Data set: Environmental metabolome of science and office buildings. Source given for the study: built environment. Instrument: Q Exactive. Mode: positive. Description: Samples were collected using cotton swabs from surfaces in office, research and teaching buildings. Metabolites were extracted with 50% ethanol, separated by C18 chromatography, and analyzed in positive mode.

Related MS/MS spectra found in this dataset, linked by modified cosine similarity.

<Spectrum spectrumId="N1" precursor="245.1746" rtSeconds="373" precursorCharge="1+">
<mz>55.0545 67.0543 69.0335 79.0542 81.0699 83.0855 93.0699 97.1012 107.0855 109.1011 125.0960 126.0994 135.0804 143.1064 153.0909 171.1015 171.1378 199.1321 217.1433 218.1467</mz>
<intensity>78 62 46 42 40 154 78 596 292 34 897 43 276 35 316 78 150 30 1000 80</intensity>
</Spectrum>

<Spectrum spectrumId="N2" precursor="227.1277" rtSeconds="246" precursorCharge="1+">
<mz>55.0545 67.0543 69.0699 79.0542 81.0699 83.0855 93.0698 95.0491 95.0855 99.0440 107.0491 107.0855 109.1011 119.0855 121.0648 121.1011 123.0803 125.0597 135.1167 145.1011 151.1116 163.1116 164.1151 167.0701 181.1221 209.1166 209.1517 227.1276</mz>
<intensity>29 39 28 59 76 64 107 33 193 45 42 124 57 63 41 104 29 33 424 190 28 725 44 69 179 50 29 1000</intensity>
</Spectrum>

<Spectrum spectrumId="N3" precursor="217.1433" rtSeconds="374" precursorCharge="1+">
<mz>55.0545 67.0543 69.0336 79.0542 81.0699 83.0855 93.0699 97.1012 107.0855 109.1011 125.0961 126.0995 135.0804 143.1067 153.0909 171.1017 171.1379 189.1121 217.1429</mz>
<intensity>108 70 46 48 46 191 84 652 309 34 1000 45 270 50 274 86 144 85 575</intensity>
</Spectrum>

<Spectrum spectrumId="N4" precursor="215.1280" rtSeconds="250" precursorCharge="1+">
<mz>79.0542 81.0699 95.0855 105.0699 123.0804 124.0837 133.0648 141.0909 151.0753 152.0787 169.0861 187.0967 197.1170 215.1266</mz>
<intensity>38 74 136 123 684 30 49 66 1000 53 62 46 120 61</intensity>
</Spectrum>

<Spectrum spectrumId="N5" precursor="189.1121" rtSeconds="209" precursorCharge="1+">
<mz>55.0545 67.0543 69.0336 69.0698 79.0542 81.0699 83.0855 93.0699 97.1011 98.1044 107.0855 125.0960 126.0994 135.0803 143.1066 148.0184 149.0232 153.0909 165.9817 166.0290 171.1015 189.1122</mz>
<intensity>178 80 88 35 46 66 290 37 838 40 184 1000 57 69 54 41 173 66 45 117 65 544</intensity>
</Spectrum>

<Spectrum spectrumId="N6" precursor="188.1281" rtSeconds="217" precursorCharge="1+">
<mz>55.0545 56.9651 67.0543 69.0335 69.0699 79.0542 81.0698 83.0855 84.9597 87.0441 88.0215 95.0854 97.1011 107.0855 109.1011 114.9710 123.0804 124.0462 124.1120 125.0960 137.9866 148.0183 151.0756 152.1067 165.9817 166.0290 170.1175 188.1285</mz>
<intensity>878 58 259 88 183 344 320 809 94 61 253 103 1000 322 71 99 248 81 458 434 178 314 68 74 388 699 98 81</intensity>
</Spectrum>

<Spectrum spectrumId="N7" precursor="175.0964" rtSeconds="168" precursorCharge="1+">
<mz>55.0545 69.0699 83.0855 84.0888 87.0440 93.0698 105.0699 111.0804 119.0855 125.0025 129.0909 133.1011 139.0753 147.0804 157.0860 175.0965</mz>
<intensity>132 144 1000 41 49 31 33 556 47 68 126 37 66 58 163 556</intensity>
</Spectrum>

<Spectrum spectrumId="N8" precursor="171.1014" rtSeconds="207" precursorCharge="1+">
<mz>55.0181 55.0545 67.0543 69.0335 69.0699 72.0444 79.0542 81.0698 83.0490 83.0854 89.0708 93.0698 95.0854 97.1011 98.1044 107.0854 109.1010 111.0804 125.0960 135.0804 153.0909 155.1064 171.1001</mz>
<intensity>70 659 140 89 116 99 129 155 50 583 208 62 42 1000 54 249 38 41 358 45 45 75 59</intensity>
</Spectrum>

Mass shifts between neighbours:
N5 to N3: +28.0312, +C2H4
N7 to N5: +14.0156, +CH2
N8 to N5: +18.0107, +H2O
N5 to N2: +38.0157, +C3H2
N6 to N5: +0.9840, +O -HN
N5 to N1: +56.0625, +C4H8
N4 to N3: +2.0153, +H2

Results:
N5: Neutral formula C9H16O4 ([M+H]+); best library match Azelaic acid, SMILES C(CCCCCCC(=O)O)C(=O)O. Lipid shorthand: FA 9:1;O2.
N3: Ion formula C11H21O4+; adduct and structure open. Confidence 1.00. Possibly an in-source product of N1.
N7: Ion formula C8H15O4+; adduct and structure open. Class: Fatty Acyls. May be an in-source fragment.
N8: Ion formula C9H15O3+; adduct and structure open. Class: Lactones. Confidence 1.00.
N2: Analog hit: Dodecanedioic acid | O=C(O)CCCCCCCCCCC(=O)O | [M+H]+ | delta -4.0313 | -H4. That gives C12H18O4 ([M+H]+). Treat the relationship as a lead only.
N6: Ion formula C9H18NO3+; adduct and structure open.
N1: C13H24O4, seen as [M+H]+. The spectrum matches Diethyl azelate, CCOC(=O)CCCCCCCC(=O)OCC (MSI level 2).
N4: Ion formula C11H19O4+; adduct and structure open. Confidence 1.00.
